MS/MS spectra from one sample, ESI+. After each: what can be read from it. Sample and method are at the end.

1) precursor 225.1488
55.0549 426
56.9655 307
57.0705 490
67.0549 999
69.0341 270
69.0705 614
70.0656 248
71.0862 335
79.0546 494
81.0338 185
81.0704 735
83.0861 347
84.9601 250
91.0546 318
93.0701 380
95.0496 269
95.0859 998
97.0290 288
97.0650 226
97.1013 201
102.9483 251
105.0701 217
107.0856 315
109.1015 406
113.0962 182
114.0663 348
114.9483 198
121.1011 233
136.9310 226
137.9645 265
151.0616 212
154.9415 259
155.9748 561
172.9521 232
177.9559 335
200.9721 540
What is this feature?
Precursor ion composition C13H21O3+; no structure assigned. RT = 1.2 min.
Peaks: 113.0962 = C7H13O+; 109.1015 = C8H13+; 107.0856 = C8H11+; 105.0701 = C8H9+; 97.1013 = C7H13+; 97.0650 = C6H9O+; 97.0290 = C5H5O2+; 95.0859 = C7H11+; 95.0496 = C6H7O+; 93.0701 = C7H9+; 91.0546 = C7H7+; 83.0861 = C6H11+; 81.0704 = C6H9+; 81.0338 = C5H5O+; 79.0546 = C6H7+; 71.0862 = C5H11+; 69.0705 = C5H9+; 69.0341 = C4H5O+; 67.0549 = C5H7+; 57.0705 = C4H9+; 55.0549 = C4H7+

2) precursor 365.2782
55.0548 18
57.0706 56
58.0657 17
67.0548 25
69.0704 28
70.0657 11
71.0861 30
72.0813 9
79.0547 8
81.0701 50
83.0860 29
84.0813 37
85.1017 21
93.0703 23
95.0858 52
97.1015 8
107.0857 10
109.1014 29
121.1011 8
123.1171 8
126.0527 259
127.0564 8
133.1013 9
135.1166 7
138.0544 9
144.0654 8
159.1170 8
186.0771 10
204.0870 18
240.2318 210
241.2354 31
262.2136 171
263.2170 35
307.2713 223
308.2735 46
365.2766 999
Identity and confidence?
Lauramidopropyl betaine, CCCCCCCCCCCC(=O)NCCC[N+](C)(C)CC(=O)[O-] or a close isomer (C19H38N2O3, [M+Na]+). Confidence 0.90. RT = 2.7 min.
Possible structures for C19H38N2O3 [M+Na]+ (probability): Lauramidopropyl betaine, CCCCCCCCCCCC(=O)NCCC[N+](C)(C)CC(=O)[O-]: 0.90; something else: 0.10
Peaks: 365.2766 = precursor; 240.2318 = C15H30NO+; 126.0527 = C4H9NNaO2+; 109.1014 = C8H13+; 95.0858 = C7H11+; 93.0703 = C7H9+; 85.1017 = C6H13+; 84.0813 = C5H10N+; 83.0860 = C6H11+; 81.0701 = C6H9+; 71.0861 = C5H11+; 70.0657 = C4H8N+; 69.0704 = C5H9+; 67.0548 = C5H7+; 58.0657 = C3H8N+; 57.0706 = C4H9+; 55.0548 = C4H7+

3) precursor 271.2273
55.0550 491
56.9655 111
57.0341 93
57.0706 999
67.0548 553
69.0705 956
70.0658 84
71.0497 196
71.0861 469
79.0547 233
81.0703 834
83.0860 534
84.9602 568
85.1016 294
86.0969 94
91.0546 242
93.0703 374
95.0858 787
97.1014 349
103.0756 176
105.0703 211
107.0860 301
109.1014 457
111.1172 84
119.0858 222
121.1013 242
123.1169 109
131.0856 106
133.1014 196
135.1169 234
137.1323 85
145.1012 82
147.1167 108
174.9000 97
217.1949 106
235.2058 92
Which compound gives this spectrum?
Ion formula C16H31O3+; adduct and structure open. Confidence 0.99. RT = 0.3 min.
Peaks: 235.2058 = C16H27O+ loss of 2 H2O; 217.1949 = C16H25+ loss of 3 H2O; 147.1167 = C11H15+; 145.1012 = C11H13+; 137.1323 = C10H17+; 135.1169 = C10H15+; 133.1014 = C10H13+; 131.0856 = C10H11+; 123.1169 = C9H15+; 119.0858 = C9H11+; 111.1172 = C8H15+; 109.1014 = C8H13+; 107.0860 = C8H11+; 105.0703 = C8H9+; 103.0756 = C5H11O2+; 97.1014 = C7H13+; 95.0858 = C7H11+; 93.0703 = C7H9+; 91.0546 = C7H7+; 85.1016 = C6H13+; 83.0860 = C6H11+; 81.0703 = C6H9+; 79.0547 = C6H7+; 71.0861 = C5H11+; 71.0497 = C4H7O+; 69.0705 = C5H9+; 67.0548 = C5H7+; 57.0706 = C4H9+; 57.0341 = C3H5O+; 55.0550 = C4H7+

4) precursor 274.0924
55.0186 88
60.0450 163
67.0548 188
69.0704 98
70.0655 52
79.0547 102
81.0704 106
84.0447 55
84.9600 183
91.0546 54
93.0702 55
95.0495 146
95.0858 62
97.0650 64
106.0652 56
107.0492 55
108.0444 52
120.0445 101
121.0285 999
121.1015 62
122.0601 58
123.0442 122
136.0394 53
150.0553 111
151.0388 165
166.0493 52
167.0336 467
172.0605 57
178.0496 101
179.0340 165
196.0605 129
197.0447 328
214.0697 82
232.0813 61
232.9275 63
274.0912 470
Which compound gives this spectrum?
Ion formula C11H16NO7+; adduct and structure open. May be an in-source fragment. Confidence 1.00. RT = 2.0 min.
Peaks: 274.0912 = precursor; 232.0813 = C9H14NO6+ loss of C2H2O; 197.0447 = C9H9O5+ loss of C2H7NO2; 196.0605 = C9H10NO4+ loss of C2H6O3; 179.0340 = C9H7O4+ loss of C2H9NO3; 178.0496 = C9H8NO3+ loss of C2H8O4; 172.0605 = C7H10NO4+; 167.0336 = C8H7O4+; 151.0388 = C8H7O3+; 150.0553 = C8H8NO2+; 136.0394 = C7H6NO2+; 123.0442 = C7H7O2+; 122.0601 = C7H8NO+; 121.0285 = C7H5O2+; 120.0445 = C7H6NO+; 108.0444 = C6H6NO+; 107.0492 = C7H7O+; 106.0652 = C7H8N+; 97.0650 = C6H9O+; 95.0858 = C7H11+; 95.0495 = C6H7O+; 93.0702 = C7H9+; 91.0546 = C7H7+; 84.0447 = C4H6NO+; 81.0704 = C6H9+; 79.0547 = C6H7+; 70.0655 = C4H8N+; 69.0704 = C5H9+; 67.0548 = C5H7+; 60.0450 = C2H6NO+; 55.0186 = C3H3O+

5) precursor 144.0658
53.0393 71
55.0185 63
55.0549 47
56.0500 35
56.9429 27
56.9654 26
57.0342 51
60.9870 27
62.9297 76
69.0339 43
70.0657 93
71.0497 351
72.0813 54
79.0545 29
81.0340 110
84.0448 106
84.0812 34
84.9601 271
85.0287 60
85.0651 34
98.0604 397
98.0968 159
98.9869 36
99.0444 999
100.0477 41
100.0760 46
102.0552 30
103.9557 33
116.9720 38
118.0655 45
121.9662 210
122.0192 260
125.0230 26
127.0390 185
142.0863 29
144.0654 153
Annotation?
Ion formula C6H10NO3+; adduct and structure open. Confidence 1.00. RT = 1.0 min.
Peaks: 144.0654 = precursor; 127.0390 = C6H7O3+ loss of NH3; 99.0444 = C5H7O2+ loss of CH3NO; 85.0287 = C4H5O2+ loss of C2H5NO; 81.0340 = C5H5O+ loss of CH5NO2; 71.0497 = C4H7O+ loss of C2H3NO2; 69.0339 = C4H5O+ loss of C2H5NO2; 57.0342 = C3H5O+ loss of C3H5NO2; 55.0549 = C4H7+ loss of C2H3NO3; 55.0185 = C3H3O+ loss of C3H7NO2; 53.0393 = C4H5+ loss of C2H5NO3

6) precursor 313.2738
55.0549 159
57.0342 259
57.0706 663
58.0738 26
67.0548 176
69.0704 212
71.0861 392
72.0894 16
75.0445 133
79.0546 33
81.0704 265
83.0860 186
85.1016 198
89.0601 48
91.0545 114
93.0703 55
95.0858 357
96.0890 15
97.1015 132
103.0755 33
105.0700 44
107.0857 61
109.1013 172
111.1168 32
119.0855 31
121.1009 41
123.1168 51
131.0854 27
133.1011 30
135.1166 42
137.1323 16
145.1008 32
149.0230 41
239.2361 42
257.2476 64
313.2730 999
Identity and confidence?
[M+H-H2O]+ of MG 16:0, C19H38O4. Confidence 0.90. RT = 0.1 min.
Peaks: 313.2730 = precursor; 257.2476 = C16H33O2+ loss of C3H4O; 145.1008 = C11H13+; 135.1166 = C10H15+; 133.1011 = C10H13+; 131.0854 = C10H11+; 123.1168 = C9H15+; 119.0855 = C9H11+; 111.1168 = C8H15+; 109.1013 = C8H13+; 107.0857 = C8H11+; 105.0700 = C8H9+; 103.0755 = C5H11O2+; 97.1015 = C7H13+; 95.0858 = C7H11+; 93.0703 = C7H9+; 91.0545 = C7H7+; 85.1016 = C6H13+; 83.0860 = C6H11+; 81.0704 = C6H9+; 79.0546 = C6H7+; 75.0445 = C3H7O2+; 71.0861 = C5H11+; 69.0704 = C5H9+; 67.0548 = C5H7+; 57.0706 = C4H9+; 57.0342 = C3H5O+; 55.0549 = C4H7+

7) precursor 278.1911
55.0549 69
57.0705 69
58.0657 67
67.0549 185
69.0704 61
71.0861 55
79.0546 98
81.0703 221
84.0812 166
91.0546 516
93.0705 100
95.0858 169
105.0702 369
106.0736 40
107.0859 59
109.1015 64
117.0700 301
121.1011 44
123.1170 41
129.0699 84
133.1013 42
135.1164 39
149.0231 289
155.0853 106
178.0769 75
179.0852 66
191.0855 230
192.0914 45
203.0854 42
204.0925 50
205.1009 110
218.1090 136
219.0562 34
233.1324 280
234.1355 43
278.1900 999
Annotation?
C20H23N, [M+H]+: Amitriptyline or an isomer (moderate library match). c12ccccc1C(=CCCN(C)C)c1ccccc1CC2. Class: Benzenoids / Dibenzocycloheptenes. RT = 2.6 min.
Peaks: 278.1900 = precursor; 233.1324 = C18H17+ loss of C2H7N; 218.1090 = C17H14+•; 205.1009 = C16H13+ loss of C4H11N; 191.0855 = C15H11+ loss of C5H13N; 179.0852 = C14H11+ loss of C6H13N; 155.0853 = C12H11+; 129.0699 = C10H9+; 117.0700 = C9H9+; 105.0702 = C8H9+; 91.0546 = C7H7+; 84.0812 = C5H10N+; 79.0546 = C6H7+; 58.0657 = C3H8N+

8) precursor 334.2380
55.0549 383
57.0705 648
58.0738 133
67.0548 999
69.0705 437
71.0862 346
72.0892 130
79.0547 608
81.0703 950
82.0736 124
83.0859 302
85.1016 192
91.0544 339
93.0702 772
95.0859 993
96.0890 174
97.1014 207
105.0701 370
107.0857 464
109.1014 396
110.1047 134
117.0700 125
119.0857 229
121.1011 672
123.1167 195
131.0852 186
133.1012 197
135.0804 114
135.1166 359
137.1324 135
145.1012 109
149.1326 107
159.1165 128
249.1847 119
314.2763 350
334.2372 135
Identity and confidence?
Ion formula C20H32NO3+; adduct and structure open. Confidence 0.99. RT = 0.2 min.
Peaks: 334.2372 = precursor; 249.1847 = C16H25O2+ loss of C4H7NO; 159.1165 = C12H15+; 149.1326 = C11H17+; 145.1012 = C11H13+; 137.1324 = C10H17+; 135.1166 = C10H15+; 135.0804 = C9H11O+; 133.1012 = C10H13+; 131.0852 = C10H11+; 123.1167 = C9H15+; 119.0857 = C9H11+; 117.0700 = C9H9+; 109.1014 = C8H13+; 107.0857 = C8H11+; 105.0701 = C8H9+; 97.1014 = C7H13+; 95.0859 = C7H11+; 93.0702 = C7H9+; 91.0544 = C7H7+; 85.1016 = C6H13+; 83.0859 = C6H11+; 81.0703 = C6H9+; 79.0547 = C6H7+; 71.0862 = C5H11+; 69.0705 = C5H9+; 67.0548 = C5H7+; 57.0705 = C4H9+; 55.0549 = C4H7+

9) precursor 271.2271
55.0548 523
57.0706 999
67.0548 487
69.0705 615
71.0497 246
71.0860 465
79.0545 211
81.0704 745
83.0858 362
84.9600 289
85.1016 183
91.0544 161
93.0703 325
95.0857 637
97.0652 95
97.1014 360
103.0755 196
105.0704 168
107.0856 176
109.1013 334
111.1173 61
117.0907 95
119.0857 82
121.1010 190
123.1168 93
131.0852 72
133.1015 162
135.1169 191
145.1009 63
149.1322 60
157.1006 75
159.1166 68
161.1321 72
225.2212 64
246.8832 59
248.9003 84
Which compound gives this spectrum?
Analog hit: MG 12:0 | [M+H-H2O]+ | delta +14.0157 | +CH2. That gives C16H31O3+. Suggests one more CH2 (methylated form or homolog). Treat the relationship as a lead only. RT = 1.8 min.
Peaks: 145.1009 = C11H13+; 135.1169 = C10H15+; 133.1015 = C10H13+; 123.1168 = C9H15+; 119.0857 = C9H11+; 117.0907 = C6H13O2+; 111.1173 = C8H15+; 109.1013 = C8H13+; 107.0856 = C8H11+; 105.0704 = C8H9+; 103.0755 = C5H11O2+; 97.1014 = C7H13+; 97.0652 = C6H9O+; 95.0857 = C7H11+; 93.0703 = C7H9+; 91.0544 = C7H7+; 85.1016 = C6H13+; 83.0858 = C6H11+; 81.0704 = C6H9+; 79.0545 = C6H7+; 71.0860 = C5H11+; 71.0497 = C4H7O+; 69.0705 = C5H9+; 67.0548 = C5H7+; 57.0706 = C4H9+; 55.0548 = C4H7+

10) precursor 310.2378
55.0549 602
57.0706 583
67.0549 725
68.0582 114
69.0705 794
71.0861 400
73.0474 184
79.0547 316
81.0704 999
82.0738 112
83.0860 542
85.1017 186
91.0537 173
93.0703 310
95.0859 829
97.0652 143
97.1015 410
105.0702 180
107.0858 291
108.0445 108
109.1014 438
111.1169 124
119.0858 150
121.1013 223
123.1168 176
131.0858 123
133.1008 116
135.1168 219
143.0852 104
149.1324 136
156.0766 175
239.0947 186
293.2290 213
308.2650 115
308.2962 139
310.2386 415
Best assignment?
Ion formula C18H32NO3+; adduct and structure open. Confidence 1.00. RT = 0.2 min.
Peaks: 310.2386 = precursor; 149.1324 = C11H17+; 143.0852 = C11H11+; 135.1168 = C10H15+; 133.1008 = C10H13+; 131.0858 = C10H11+; 123.1168 = C9H15+; 119.0858 = C9H11+; 111.1169 = C8H15+; 109.1014 = C8H13+; 107.0858 = C8H11+; 105.0702 = C8H9+; 97.1015 = C7H13+; 97.0652 = C6H9O+; 95.0859 = C7H11+; 93.0703 = C7H9+; 91.0537 = C7H7+; 85.1017 = C6H13+; 83.0860 = C6H11+; 81.0704 = C6H9+; 79.0547 = C6H7+; 71.0861 = C5H11+; 69.0705 = C5H9+; 67.0549 = C5H7+; 57.0706 = C4H9+; 55.0549 = C4H7+

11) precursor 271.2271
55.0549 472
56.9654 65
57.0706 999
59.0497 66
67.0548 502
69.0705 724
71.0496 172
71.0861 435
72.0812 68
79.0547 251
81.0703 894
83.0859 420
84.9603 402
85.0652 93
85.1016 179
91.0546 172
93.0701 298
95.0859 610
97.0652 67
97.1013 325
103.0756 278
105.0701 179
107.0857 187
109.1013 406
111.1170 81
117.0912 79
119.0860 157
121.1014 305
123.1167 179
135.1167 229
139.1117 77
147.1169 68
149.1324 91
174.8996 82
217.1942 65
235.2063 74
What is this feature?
Ion formula C16H31O3+; adduct and structure open. Confidence 0.99. RT = 0.7 min.
Peaks: 235.2063 = C16H27O+ loss of 2 H2O; 149.1324 = C11H17+; 147.1169 = C11H15+; 139.1117 = C9H15O+; 135.1167 = C10H15+; 123.1167 = C9H15+; 119.0860 = C9H11+; 117.0912 = C6H13O2+; 111.1170 = C8H15+; 109.1013 = C8H13+; 107.0857 = C8H11+; 105.0701 = C8H9+; 103.0756 = C5H11O2+; 97.1013 = C7H13+; 97.0652 = C6H9O+; 95.0859 = C7H11+; 93.0701 = C7H9+; 91.0546 = C7H7+; 85.1016 = C6H13+; 85.0652 = C5H9O+; 83.0859 = C6H11+; 81.0703 = C6H9+; 79.0547 = C6H7+; 71.0861 = C5H11+; 71.0496 = C4H7O+; 69.0705 = C5H9+; 67.0548 = C5H7+; 59.0497 = C3H7O+; 57.0706 = C4H9+; 55.0549 = C4H7+

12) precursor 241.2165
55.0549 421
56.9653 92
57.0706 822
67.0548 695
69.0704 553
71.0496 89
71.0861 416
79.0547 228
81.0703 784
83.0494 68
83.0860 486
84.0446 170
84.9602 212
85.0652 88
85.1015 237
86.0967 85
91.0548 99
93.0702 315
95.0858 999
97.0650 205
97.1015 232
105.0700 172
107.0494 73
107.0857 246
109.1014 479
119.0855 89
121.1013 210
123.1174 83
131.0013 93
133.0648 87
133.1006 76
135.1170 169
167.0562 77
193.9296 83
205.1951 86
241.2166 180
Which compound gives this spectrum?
Ion formula C15H29O2+; adduct and structure open. Confidence 1.00. RT = 1.7 min.
Peaks: 241.2166 = precursor; 205.1951 = C15H25+ loss of 2 H2O; 123.1174 = C9H15+; 119.0855 = C9H11+; 109.1014 = C8H13+; 107.0857 = C8H11+; 105.0700 = C8H9+; 97.1015 = C7H13+; 97.0650 = C6H9O+; 95.0858 = C7H11+; 93.0702 = C7H9+; 91.0548 = C7H7+; 85.1015 = C6H13+; 85.0652 = C5H9O+; 83.0860 = C6H11+; 83.0494 = C5H7O+; 81.0703 = C6H9+; 79.0547 = C6H7+; 71.0861 = C5H11+; 71.0496 = C4H7O+; 69.0704 = C5H9+; 67.0548 = C5H7+; 57.0706 = C4H9+; 55.0549 = C4H7+

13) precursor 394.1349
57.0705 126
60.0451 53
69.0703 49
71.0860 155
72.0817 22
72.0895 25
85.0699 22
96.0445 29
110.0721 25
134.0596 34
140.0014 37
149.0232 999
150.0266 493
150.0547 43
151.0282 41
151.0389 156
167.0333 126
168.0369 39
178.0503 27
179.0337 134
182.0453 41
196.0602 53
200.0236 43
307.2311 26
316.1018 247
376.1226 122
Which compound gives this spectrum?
Ion formula C15H24NO11+; adduct and structure open. Confidence 0.93. RT = 2.0 min.
Peaks: 196.0602 = C9H10NO4+; 182.0453 = C8H8NO4+; 179.0337 = C9H7O4+; 151.0389 = C8H7O3+; 150.0547 = C8H8NO2+; 149.0232 = C8H5O3+; 71.0860 = C5H11+; 69.0703 = C5H9+; 60.0451 = C2H6NO+; 57.0705 = C4H9+

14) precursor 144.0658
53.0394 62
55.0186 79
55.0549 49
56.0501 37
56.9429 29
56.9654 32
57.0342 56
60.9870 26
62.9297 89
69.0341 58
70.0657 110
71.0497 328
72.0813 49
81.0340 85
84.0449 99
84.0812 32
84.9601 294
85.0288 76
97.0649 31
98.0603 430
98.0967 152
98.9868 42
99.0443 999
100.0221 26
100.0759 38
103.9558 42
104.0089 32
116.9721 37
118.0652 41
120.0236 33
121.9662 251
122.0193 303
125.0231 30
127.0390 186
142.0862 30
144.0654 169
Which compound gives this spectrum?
Ion formula C6H10NO3+; adduct and structure open. Confidence 1.00. RT = 1.8 min.
Peaks: 144.0654 = precursor; 127.0390 = C6H7O3+ loss of NH3; 99.0443 = C5H7O2+ loss of CH3NO; 85.0288 = C4H5O2+ loss of C2H5NO; 81.0340 = C5H5O+ loss of CH5NO2; 71.0497 = C4H7O+ loss of C2H3NO2; 69.0341 = C4H5O+ loss of C2H5NO2; 57.0342 = C3H5O+ loss of C3H5NO2; 55.0549 = C4H7+ loss of C2H3NO3; 55.0186 = C3H3O+ loss of C3H7NO2; 53.0394 = C4H5+ loss of C2H5NO3

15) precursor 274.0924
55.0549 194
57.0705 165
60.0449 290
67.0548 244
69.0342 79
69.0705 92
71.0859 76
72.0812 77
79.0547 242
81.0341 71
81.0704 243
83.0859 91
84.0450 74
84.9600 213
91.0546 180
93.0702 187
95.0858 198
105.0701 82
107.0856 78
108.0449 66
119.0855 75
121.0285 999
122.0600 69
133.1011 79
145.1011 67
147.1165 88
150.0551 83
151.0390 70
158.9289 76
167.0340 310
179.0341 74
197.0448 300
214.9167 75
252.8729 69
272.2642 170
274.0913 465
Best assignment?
Ion formula C11H16NO7+; adduct and structure open. Confidence 1.00. RT = 0.9 min.
Peaks: 274.0913 = precursor; 197.0448 = C9H9O5+ loss of C2H7NO2; 179.0341 = C9H7O4+ loss of C2H9NO3; 167.0340 = C8H7O4+; 151.0390 = C8H7O3+; 150.0551 = C8H8NO2+; 133.1011 = C10H13+; 122.0600 = C7H8NO+; 121.0285 = C7H5O2+; 119.0855 = C9H11+; 108.0449 = C6H6NO+; 107.0856 = C8H11+; 105.0701 = C8H9+; 95.0858 = C7H11+; 93.0702 = C7H9+; 91.0546 = C7H7+; 84.0450 = C4H6NO+; 83.0859 = C6H11+; 81.0704 = C6H9+; 81.0341 = C5H5O+; 79.0547 = C6H7+; 72.0812 = C4H10N+; 71.0859 = C5H11+; 69.0705 = C5H9+; 69.0342 = C4H5O+; 67.0548 = C5H7+; 60.0449 = C2H6NO+; 57.0705 = C4H9+; 55.0549 = C4H7+

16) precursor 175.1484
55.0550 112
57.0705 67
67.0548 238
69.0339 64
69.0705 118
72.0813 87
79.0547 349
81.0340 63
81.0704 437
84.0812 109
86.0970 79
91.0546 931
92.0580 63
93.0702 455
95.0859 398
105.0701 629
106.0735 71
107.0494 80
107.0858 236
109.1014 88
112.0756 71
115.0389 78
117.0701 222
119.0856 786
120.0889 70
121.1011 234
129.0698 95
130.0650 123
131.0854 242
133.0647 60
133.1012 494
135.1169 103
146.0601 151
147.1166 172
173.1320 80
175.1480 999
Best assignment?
Formula only (level 4): ion C13H19+; adduct uncertain. RT = 0.1 min.
Peaks: 175.1480 = precursor; 147.1166 = C11H15+ loss of C2H4; 135.1169 = C10H15+ loss of C3H4; 133.1012 = C10H13+ loss of C3H6; 131.0854 = C10H11+ loss of C3H8; 119.0856 = C9H11+ loss of C4H8; 117.0701 = C9H9+ loss of C4H10; 109.1014 = C8H13+ loss of C5H6; 107.0858 = C8H11+ loss of C5H8; 105.0701 = C8H9+ loss of C5H10; 95.0859 = C7H11+ loss of C6H8; 93.0702 = C7H9+ loss of C6H10; 91.0546 = C7H7+ loss of C6H12; 81.0704 = C6H9+ loss of C7H10; 79.0547 = C6H7+ loss of C7H12; 69.0705 = C5H9+; 67.0548 = C5H7+; 57.0705 = C4H9+; 55.0550 = C4H7+

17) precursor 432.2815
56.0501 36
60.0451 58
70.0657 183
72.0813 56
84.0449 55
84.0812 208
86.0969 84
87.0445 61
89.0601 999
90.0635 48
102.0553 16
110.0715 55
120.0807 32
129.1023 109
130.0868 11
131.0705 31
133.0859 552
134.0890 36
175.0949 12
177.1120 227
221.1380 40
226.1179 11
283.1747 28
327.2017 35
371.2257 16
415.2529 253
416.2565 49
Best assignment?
Ion formula C18H42NO10+; adduct and structure open. Likely class: Organooxygen compounds. Confidence 1.00. RT = 2.3 min.
Peaks: 177.1120 = C8H17O4+; 133.0859 = C6H13O3+; 89.0601 = C4H9O2+; 87.0445 = C4H7O2+

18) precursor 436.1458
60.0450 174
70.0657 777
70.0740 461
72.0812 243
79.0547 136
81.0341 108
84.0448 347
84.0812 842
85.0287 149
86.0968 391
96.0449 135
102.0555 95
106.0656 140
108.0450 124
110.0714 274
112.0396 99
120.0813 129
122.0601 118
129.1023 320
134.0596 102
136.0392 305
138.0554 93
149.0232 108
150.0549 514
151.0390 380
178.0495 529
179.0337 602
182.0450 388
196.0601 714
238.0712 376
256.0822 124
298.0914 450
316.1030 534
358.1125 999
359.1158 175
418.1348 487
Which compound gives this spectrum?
C17H26NO12+; most likely C17H25NO12 as [M+H]+. No structure assigned. Confidence 0.94. RT = 2.2 min.
Possible structures for C17H25NO12 [M+H]+ (probability): CC(=O)NC1C(O)CC(O)(C(=O)O)OC1C(OC(C)=O)C(COC(C)=O)OC(C)=O: 0.44; CC(=O)NC1C(OC(C)=O)CC(O)(C(=O)O)OC1C(OC(C)=O)C(O)COC(C)=O: 0.12; CC(=O)NC1C(OC(C)=O)CC(O)(C(=O)O)OC1C(O)C(COC(C)=O)OC(C)=O: 0.10; something else: 0.34
Peaks: 418.1348 = C17H24NO11+ loss of H2O; 316.1030 = C13H18NO8+; 256.0822 = C11H14NO6+; 238.0712 = C11H12NO5+; 196.0601 = C9H10NO4+; 182.0450 = C8H8NO4+; 179.0337 = C9H7O4+; 178.0495 = C9H8NO3+; 151.0390 = C8H7O3+; 150.0549 = C8H8NO2+; 149.0232 = C8H5O3+; 138.0554 = C7H8NO2+; 136.0392 = C7H6NO2+; 134.0596 = C8H8NO+; 122.0601 = C7H8NO+; 120.0813 = C8H10N+; 112.0396 = C5H6NO2+; 108.0450 = C6H6NO+; 106.0656 = C7H8N+; 102.0555 = C4H8NO2+; 96.0449 = C5H6NO+; 86.0968 = C5H12N+; 85.0287 = C4H5O2+; 84.0812 = C5H10N+; 84.0448 = C4H6NO+; 81.0341 = C5H5O+; 79.0547 = C6H7+; 72.0812 = C4H10N+; 70.0657 = C4H8N+; 60.0450 = C2H6NO+

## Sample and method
Mass spectrometer: Q Exactive Plus
Run type: blank
Method: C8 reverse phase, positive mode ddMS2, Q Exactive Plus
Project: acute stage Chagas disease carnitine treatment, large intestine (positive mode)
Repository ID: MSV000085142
